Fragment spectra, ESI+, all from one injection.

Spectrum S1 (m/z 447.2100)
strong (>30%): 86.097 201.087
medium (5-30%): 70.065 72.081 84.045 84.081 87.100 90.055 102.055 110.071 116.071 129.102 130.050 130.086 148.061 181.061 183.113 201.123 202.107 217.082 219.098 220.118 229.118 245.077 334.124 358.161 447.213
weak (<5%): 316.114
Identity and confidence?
Likely formula C18H30N4O9 ([M+H]+, ion C18H31N4O9+). Class: Polypeptides. tR 36 s.
Possible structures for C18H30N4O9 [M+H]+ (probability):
CCC(C)C(N)C(=O)NC(CC(=O)O)C(=O)NC(CCC(=O)O)C(=O)NC(C)C(=O)O (in silico): 0.15
something else: 0.85
Annotated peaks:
447.213: precursor
358.161: C15H24N3O7+ (C3H7NO2 lost)
334.124: C12H20N3O8+ (C6H11NO lost)
316.114: C12H18N3O7+ (C6H13NO2 lost)
245.077: C9H13N2O6+
229.118: C10H17N2O4+
220.118: C9H18NO5+
219.098: C8H15N2O5+
217.082: C8H13N2O5+
202.107: C9H16NO4+
201.123: C9H17N2O3+
201.087: C8H13N2O4+
183.113: C9H15N2O2+
181.061: C8H9N2O3+
148.061: C5H10NO4+
130.086: C6H12NO2+
130.050: C5H8NO3+
129.102: C6H13N2O+
116.071: C5H10NO2+
110.071: C5H8N3+
102.055: C4H8NO2+
90.055: C3H8NO2+
86.097: C5H12N+
84.081: C5H10N+
84.045: C4H6NO+
72.081: C4H10N+
70.065: C4H8N+

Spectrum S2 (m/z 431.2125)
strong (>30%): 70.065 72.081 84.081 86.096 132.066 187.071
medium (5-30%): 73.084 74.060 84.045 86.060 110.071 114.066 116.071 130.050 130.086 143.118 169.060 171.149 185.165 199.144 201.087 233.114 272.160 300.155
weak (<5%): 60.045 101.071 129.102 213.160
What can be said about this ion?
Likely formula C18H30N4O8 ([M+H]+, ion C18H31N4O8+). Class: Carboxylic acids and derivatives. tR 71 s.
Annotated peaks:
300.155: C13H22N3O5+ (C5H9NO3 lost)
272.160: C12H22N3O4+ (C6H9NO4 lost)
233.114: C9H17N2O5+ (C9H14N2O3 lost)
213.160: C11H21N2O2+
201.087: C8H13N2O4+
199.144: C10H19N2O2+
187.071: C7H11N2O4+
185.165: C10H21N2O+
171.149: C9H19N2O+
169.060: C7H9N2O3+
143.118: C7H15N2O+
132.066: C5H10NO3+
130.086: C6H12NO2+
130.050: C5H8NO3+
129.102: C6H13N2O+
116.071: C5H10NO2+
114.066: C4H8N3O+
110.071: C5H8N3+
101.071: C4H9N2O+
86.096: C5H12N+
86.060: C4H8NO+
84.081: C5H10N+
84.045: C4H6NO+
74.060: C3H8NO+
72.081: C4H10N+
70.065: C4H8N+
60.045: C2H6NO+

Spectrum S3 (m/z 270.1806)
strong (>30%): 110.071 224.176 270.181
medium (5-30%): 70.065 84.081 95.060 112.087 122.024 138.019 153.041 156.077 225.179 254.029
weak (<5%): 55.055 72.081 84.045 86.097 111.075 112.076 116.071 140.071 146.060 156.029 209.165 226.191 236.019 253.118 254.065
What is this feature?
Level 3: related to the [M+H]+ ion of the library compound, CCCCCCCCC(=O)NC(Cc1c[nH]cn1)C(=O)O, with -C2H2 (-26.0157 Da). Ion C13H24N3O3+, neutral C13H23N3O3. Treat the relationship as a lead only. tR 35 s.
Annotated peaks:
270.181: precursor
226.191: C12H24N3O+ (CO2 lost)
224.176: C12H22N3O+ (CH2O2 lost)
209.165: C12H21N2O+ (CH3NO2 lost)
156.077: C6H10N3O2+ (C7H14O lost)
116.071: C5H10NO2+ (C8H14N2O lost)
112.087: C5H10N3+ (C8H14O3 lost)
110.071: C5H8N3+ (C8H16O3 lost)
95.060: C5H7N2+ (C8H17NO3 lost)
86.097: C5H12N+ (C8H12N2O3 lost)
84.081: C5H10N+ (C8H14N2O3 lost)
84.045: C4H6NO+ (C9H18N2O2 lost)
72.081: C4H10N+ (C9H14N2O3 lost)
70.065: C4H8N+
55.055: C4H7+

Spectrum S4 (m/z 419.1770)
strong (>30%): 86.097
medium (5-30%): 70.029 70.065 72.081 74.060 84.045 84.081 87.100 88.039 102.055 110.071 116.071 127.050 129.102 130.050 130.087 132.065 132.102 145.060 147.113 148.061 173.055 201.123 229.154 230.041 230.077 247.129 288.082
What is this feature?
Likely formula C16H26N4O9 ([M+H]+, ion C16H27N4O9+). Class: Polypeptides. tR 49 s.
Annotated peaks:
288.082: C10H14N3O7+ (C6H13NO2 lost)
247.129: C10H19N2O5+ (C6H8N2O4 lost)
230.077: C8H12N3O5+ (C8H15NO4 lost)
230.041: C7H8N3O6+ (C9H19NO3 lost)
229.154: C11H21N2O3+ (C5H6N2O6 lost)
201.123: C9H17N2O3+
173.055: C6H9N2O4+
148.061: C5H10NO4+
147.113: C6H15N2O2+
145.060: C5H9N2O3+
132.102: C6H14NO2+
132.065: C5H10NO3+
130.087: C6H12NO2+
130.050: C5H8NO3+
129.102: C6H13N2O+
127.050: C5H7N2O2+
116.071: C5H10NO2+
110.071: C5H8N3+
102.055: C4H8NO2+
88.039: C3H6NO2+
86.097: C5H12N+
84.081: C5H10N+
84.045: C4H6NO+
74.060: C3H8NO+
72.081: C4H10N+
70.065: C4H8N+
70.029: C3H4NO+

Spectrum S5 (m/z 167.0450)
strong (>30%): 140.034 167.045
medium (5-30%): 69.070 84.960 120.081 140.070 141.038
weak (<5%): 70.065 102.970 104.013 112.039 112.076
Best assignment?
Likely formula C7H6N2O3 ([M+H]+, ion C7H7N2O3+). Class: Pyridines and derivatives. tR 46 s.
Annotated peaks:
167.045: precursor
140.034: C6H6NO3+ (HCN lost)

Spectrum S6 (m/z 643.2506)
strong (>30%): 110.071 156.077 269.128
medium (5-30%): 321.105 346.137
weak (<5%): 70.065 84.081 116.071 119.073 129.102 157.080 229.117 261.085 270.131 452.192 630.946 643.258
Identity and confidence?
No annotation. tR 52 s.

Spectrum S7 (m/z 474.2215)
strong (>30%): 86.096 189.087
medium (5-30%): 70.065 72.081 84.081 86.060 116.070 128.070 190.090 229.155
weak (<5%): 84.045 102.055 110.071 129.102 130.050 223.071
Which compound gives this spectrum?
Composition C19H32N5O9+; not identified further. tR 52 s.
Annotated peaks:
229.155: C11H21N2O3+
223.071: C10H11N2O4+
189.087: C7H13N2O4+
129.102: C6H13N2O+
128.070: C6H10NO2+
116.070: C5H10NO2+
110.071: C5H8N3+
102.055: C4H8NO2+
86.096: C5H12N+
86.060: C4H8NO+
84.081: C5H10N+
84.045: C4H6NO+
72.081: C4H10N+
70.065: C4H8N+

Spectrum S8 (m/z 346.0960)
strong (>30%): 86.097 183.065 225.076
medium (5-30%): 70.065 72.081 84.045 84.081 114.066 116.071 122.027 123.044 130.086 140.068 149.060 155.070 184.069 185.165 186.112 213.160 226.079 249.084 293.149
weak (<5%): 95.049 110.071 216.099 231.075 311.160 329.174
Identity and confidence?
Likely formula C14H19NO7S ([M+H]+, ion C14H20NO7S+). tR 47 s.
Possible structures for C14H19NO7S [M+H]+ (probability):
COc1cc(C(CC(=O)O)SCC(N)C(=O)O)cc(OC)c1O (in silico): 0.19
something else: 0.81
Annotated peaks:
225.076: C11H13O5+ (C3H7NO2S lost)
186.112: C9H16NO3+ (C5H4O4S lost)
183.065: C9H11O4+ (C5H9NO3S lost)
155.070: C8H11O3+ (C6H9NO4S lost)
149.060: C9H9O2+ (C5H11NO5S lost)
130.086: C6H12NO2+
123.044: C7H7O2+
122.027: C3H8NO2S+
116.071: C5H10NO2+
95.049: C6H7O+
86.097: C5H12N+
84.081: C5H10N+
84.045: C4H6NO+
72.081: C4H10N+
70.065: C4H8N+

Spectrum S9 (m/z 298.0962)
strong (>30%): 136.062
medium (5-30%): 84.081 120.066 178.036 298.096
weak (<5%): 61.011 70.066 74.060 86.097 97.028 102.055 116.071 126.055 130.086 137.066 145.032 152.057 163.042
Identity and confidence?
C11H15N5O3S, [M+H]+: 5'-methylthioadenosine or an isomer (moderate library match). CSCC1OC(n2cnc3c(N)ncnc32)C(O)C1O. (Nucleosides, nucleotides, and analogues / 5-deoxyribonucleosides). tR 66 s.
Annotated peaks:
298.096: precursor
163.042: C6H11O3S+ (C5H5N5 lost)
145.032: C6H9O2S+ (C5H7N5O lost)
136.062: C5H6N5+ (C6H10O3S lost)
97.028: C5H5O2+
61.011: C2H5S+

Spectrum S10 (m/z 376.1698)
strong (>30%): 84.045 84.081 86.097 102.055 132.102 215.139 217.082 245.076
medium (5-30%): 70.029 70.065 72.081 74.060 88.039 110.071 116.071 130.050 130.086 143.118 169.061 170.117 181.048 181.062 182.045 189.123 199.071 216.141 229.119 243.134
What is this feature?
Likely formula C15H25N3O8 ([M+H]+, ion C15H26N3O8+). tR 62 s.
Annotated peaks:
245.076: C9H13N2O6+ (C6H13NO2 lost)
243.134: C11H19N2O4+ (C4H7NO4 lost)
229.119: C10H17N2O4+ (C5H9NO4 lost)
217.082: C8H13N2O5+ (C7H13NO3 lost)
215.139: C10H19N2O3+ (C5H7NO5 lost)
199.071: C8H11N2O4+ (C7H15NO4 lost)
189.123: C8H17N2O3+ (C7H9NO5 lost)
182.045: C8H8NO4+ (C7H18N2O4 lost)
181.062: C8H9N2O3+ (C7H17NO5 lost)
181.048: C7H7N3O3+•
170.117: C9H16NO2+
169.061: C7H9N2O3+
143.118: C7H15N2O+
132.102: C6H14NO2+
130.086: C6H12NO2+
130.050: C5H8NO3+
116.071: C5H10NO2+
110.071: C5H8N3+
102.055: C4H8NO2+
88.039: C3H6NO2+
86.097: C5H12N+
84.081: C5H10N+
84.045: C4H6NO+
74.060: C3H8NO+
72.081: C4H10N+
70.065: C4H8N+
70.029: C3H4NO+

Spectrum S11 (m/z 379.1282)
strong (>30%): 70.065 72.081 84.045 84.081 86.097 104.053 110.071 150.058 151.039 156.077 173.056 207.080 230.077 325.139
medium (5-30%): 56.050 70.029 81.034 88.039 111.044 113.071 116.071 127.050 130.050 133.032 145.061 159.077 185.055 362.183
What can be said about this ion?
Likely formula C13H22N4O7S ([M+H]+, ion C13H23N4O7S+). Class: Polypeptides. tR 30 s.
Annotated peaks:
230.077: C8H12N3O5+ (C5H11NO2S lost)
207.080: C7H15N2O3S+ (C6H8N2O4 lost)
185.055: C7H9N2O4+ (C6H14N2O3S lost)
173.056: C6H9N2O4+
159.077: C6H11N2O3+
156.077: C6H10N3O2+
151.039: C8H7O3+
150.058: C5H12NO2S+
145.061: C5H9N2O3+
133.032: C5H9O2S+
130.050: C5H8NO3+
127.050: C5H7N2O2+
116.071: C5H10NO2+
113.071: C5H9N2O+
111.044: C6H7O2+
110.071: C5H8N3+
104.053: C4H10NS+
88.039: C3H6NO2+
86.097: C5H12N+
84.081: C5H10N+
84.045: C4H6NO+
81.034: C5H5O+
72.081: C4H10N+
70.065: C4H8N+
70.029: C3H4NO+
56.050: C3H6N+

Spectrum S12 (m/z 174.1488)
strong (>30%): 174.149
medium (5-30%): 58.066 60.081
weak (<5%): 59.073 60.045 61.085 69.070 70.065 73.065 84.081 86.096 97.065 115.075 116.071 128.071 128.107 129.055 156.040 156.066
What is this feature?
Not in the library, but it fragments like Valine betaine (CC(C)C(C(=O)[O-])[N+](C)(C)C) offset by +14.0157 = +CH2. That gives C9H19NO2 ([M+H]+). Probably one more CH2 (methylated form or homolog); the site is not known. The formula is firmer than the structure. tR 28 s.
Annotated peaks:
174.149: precursor
115.075: C6H11O2+ (C3H9N lost)
86.096: C5H12N+ (C4H8O2 lost)
73.065: C4H9O+ (C5H11NO lost)
69.070: C5H9+ (C4H11NO2 lost)
60.081: C3H10N+ (C6H10O2 lost)
58.066: C3H8N+ (C6H12O2 lost)

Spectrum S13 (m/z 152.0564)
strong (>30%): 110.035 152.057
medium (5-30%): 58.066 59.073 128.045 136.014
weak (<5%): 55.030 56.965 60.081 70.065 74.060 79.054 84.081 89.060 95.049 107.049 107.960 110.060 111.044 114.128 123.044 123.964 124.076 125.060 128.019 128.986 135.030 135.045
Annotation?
Composition C5H6N5O+; not identified further. tR 27 s.
Annotated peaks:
152.057: precursor
135.030: C5H3N4O+ (NH3 lost)
110.035: C4H4N3O+ (CH2N2 lost)

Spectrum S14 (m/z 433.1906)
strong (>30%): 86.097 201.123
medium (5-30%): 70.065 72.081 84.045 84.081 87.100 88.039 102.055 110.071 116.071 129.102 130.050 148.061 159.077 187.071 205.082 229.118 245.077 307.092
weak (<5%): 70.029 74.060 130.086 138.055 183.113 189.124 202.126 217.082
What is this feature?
Likely formula C17H28N4O9 ([M+H]+, ion C17H29N4O9+). Class: Polypeptides. tR 52 s.
Annotated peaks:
307.092: C14H15N2O6+ (C3H14N2O3 lost)
245.077: C9H13N2O6+ (C8H16N2O3 lost)
229.118: C10H17N2O4+
217.082: C8H13N2O5+
205.082: C7H13N2O5+
201.123: C9H17N2O3+
187.071: C7H11N2O4+
183.113: C9H15N2O2+
159.077: C6H11N2O3+
148.061: C5H10NO4+
130.086: C6H12NO2+
130.050: C5H8NO3+
129.102: C6H13N2O+
116.071: C5H10NO2+
110.071: C5H8N3+
102.055: C4H8NO2+
88.039: C3H6NO2+
86.097: C5H12N+
84.081: C5H10N+
84.045: C4H6NO+
72.081: C4H10N+
70.065: C4H8N+
70.029: C3H4NO+

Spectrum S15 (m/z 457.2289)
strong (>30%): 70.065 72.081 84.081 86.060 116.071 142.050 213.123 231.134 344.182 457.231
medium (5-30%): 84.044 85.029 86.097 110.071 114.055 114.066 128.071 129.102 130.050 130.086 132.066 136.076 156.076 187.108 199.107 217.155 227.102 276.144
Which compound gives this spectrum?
Likely formula C20H32N4O8 ([M+H]+, ion C20H33N4O8+). Class: Carboxylic acids and derivatives. tR 30 s.
Annotated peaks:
457.231: precursor
344.182: C15H26N3O6+ (C5H7NO2 lost)
276.144: C12H22NO6+ (C8H11N3O2 lost)
231.134: C10H19N2O4+
227.102: C10H15N2O4+
217.155: C10H21N2O3+
213.123: C10H17N2O3+
199.107: C9H15N2O3+
187.108: C8H15N2O3+
156.076: C6H10N3O2+
142.050: C6H8NO3+
136.076: C8H10NO+
132.066: C5H10NO3+
130.086: C6H12NO2+
130.050: C5H8NO3+
129.102: C6H13N2O+
128.071: C6H10NO2+
116.071: C5H10NO2+
114.066: C4H8N3O+
114.055: C5H8NO2+
110.071: C5H8N3+
86.097: C5H12N+
86.060: C4H8NO+
85.029: C4H5O2+
84.081: C5H10N+
84.044: C4H6NO+
72.081: C4H10N+
70.065: C4H8N+

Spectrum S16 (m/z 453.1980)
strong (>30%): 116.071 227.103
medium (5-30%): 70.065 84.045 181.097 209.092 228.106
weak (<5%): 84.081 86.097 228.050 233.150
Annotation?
Composition C20H29N4O8+; not identified further. tR 37 s.
Annotated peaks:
227.103: C10H15N2O4+
209.092: C10H13N2O3+
181.097: C9H13N2O2+
116.071: C5H10NO2+
84.045: C4H6NO+
70.065: C4H8N+

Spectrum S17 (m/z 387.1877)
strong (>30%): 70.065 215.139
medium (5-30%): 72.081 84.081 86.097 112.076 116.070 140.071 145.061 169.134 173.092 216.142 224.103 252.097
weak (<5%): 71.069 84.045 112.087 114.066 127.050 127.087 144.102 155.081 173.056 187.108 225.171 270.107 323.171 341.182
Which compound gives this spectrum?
Likely formula C16H26N4O7 ([M+H]+, ion C16H27N4O7+). Class: Polypeptides. tR 44 s.
Possible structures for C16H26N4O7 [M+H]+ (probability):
CC(C)C(NC(=O)C1CCCN1C(=O)CNC(=O)C(N)CC(=O)O)C(=O)O (in silico): 0.19
something else: 0.81
Annotated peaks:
270.107: C11H16N3O5+ (C5H11NO2 lost)
252.097: C11H14N3O4+ (C5H13NO3 lost)
224.103: C10H14N3O3+ (C6H13NO4 lost)
215.139: C10H19N2O3+ (C6H8N2O4 lost)
173.092: C7H13N2O3+
169.134: C9H17N2O+
145.061: C5H9N2O3+
144.102: C7H14NO2+
140.071: C7H10NO2+
127.087: C6H11N2O+
116.070: C5H10NO2+
114.066: C4H8N3O+
112.076: C6H10NO+
86.097: C5H12N+
84.081: C5H10N+
72.081: C4H10N+
70.065: C4H8N+

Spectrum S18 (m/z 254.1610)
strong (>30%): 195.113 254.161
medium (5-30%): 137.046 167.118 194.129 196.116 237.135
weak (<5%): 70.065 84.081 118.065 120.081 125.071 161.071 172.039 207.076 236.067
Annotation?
Likely formula C11H19N5O2 ([M+H]+, ion C11H20N5O2+). Class: Carboxylic acids and derivatives. tR 28 s.
Possible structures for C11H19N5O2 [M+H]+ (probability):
Verpacamide A, NC(N)=NCCCC1NC(=O)C2CCCN2C1=O: 0.51
something else: 0.49
Annotated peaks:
254.161: precursor
237.135: C11H17N4O2+ (NH3 lost)
195.113: C10H15N2O2+ (CH5N3 lost)
194.129: C10H16N3O+ (CH4N2O lost)
167.118: C9H15N2O+ (C2H5N3O lost)
137.046: C5H5N4O+ (C6H15NO lost)

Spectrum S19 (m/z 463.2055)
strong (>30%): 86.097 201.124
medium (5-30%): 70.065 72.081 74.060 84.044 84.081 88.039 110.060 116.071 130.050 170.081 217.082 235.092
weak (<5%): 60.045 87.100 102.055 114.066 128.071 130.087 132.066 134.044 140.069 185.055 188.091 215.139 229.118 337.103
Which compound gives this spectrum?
Likely formula C18H30N4O10 ([M+H]+, ion C18H31N4O10+). Class: Polypeptides. tR 51 s.
Possible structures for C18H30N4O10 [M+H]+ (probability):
Asp-Leu-Thr-Asp, CC(C)CC(NC(=O)C(N)CC(=O)O)C(=O)NC(C(=O)NC(CC(=O)O)C(=O)O)C(C)O: 0.19
CC(C)CC(N)C(=O)NC(CC(=O)O)C(=O)NC(C(=O)NC(CC(=O)O)C(=O)O)C(C)O (in silico): 0.04
something else: 0.77
Annotated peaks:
337.103: C15H17N2O7+ (C3H14N2O3 lost)
235.092: C8H15N2O6+
229.118: C10H17N2O4+
217.082: C8H13N2O5+
215.139: C10H19N2O3+
201.124: C9H17N2O3+
188.091: C8H14NO4+
185.055: C7H9N2O4+
170.081: C8H12NO3+
134.044: C4H8NO4+
132.066: C5H10NO3+
130.087: C6H12NO2+
130.050: C5H8NO3+
128.071: C6H10NO2+
116.071: C5H10NO2+
114.066: C4H8N3O+
110.060: C6H8NO+
102.055: C4H8NO2+
88.039: C3H6NO2+
86.097: C5H12N+
84.081: C5H10N+
84.044: C4H6NO+
74.060: C3H8NO+
72.081: C4H10N+
70.065: C4H8N+
60.045: C2H6NO+

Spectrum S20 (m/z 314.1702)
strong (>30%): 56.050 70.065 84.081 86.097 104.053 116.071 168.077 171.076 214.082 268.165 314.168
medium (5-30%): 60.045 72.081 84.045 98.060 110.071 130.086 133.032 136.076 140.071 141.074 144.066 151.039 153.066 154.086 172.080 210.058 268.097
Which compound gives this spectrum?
No confident match or formula. tR 58 s.

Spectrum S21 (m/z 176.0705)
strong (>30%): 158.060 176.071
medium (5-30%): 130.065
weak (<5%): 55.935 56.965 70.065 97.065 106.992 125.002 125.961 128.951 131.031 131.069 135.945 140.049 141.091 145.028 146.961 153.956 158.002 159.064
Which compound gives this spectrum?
Composition C10H10NO2+; not identified further. May be an in-source fragment. tR 46 s.
Annotated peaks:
176.071: precursor
158.060: C10H8NO+ (H2O lost)
145.028: C9H5O2+ (CH5N lost)
130.065: C9H8N+ (CH2O2 lost)

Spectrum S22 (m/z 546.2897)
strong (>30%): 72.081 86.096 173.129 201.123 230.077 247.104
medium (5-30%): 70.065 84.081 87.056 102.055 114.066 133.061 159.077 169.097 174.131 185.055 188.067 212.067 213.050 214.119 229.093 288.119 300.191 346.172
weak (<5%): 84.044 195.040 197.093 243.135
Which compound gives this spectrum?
Likely formula C22H39N7O9 ([M+H]+, ion C22H40N7O9+). Class: Carboxylic acids and derivatives. tR 67 s.
Annotated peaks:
346.172: C13H24N5O6+
247.104: C8H15N4O5+
214.119: C9H16N3O3+
213.050: C8H9N2O5+
201.123: C9H17N2O3+
197.093: C9H13N2O3+
195.040: C8H7N2O4+
185.055: C7H9N2O4+
173.129: C8H17N2O2+
169.097: C8H13N2O2+
159.077: C6H11N2O3+
133.061: C4H9N2O3+
114.066: C4H8N3O+
102.055: C4H8NO2+
87.056: C3H7N2O+
86.096: C5H12N+
84.081: C5H10N+
84.044: C4H6NO+
72.081: C4H10N+
70.065: C4H8N+

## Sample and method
Organism or sample type: Mus musculus
Mass spectrometer: Q Exactive
Study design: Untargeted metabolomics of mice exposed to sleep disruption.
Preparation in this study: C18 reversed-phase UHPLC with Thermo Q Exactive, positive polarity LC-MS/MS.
Sample metadata: strain: C57BL/6N; method: C18 reversed-phase UHPLC, positive mode, Q Exactive; treatment: sleep disruption (group not specified)
Dataset: ONR MouseStudy
Keywords: Sleep disruption
Repository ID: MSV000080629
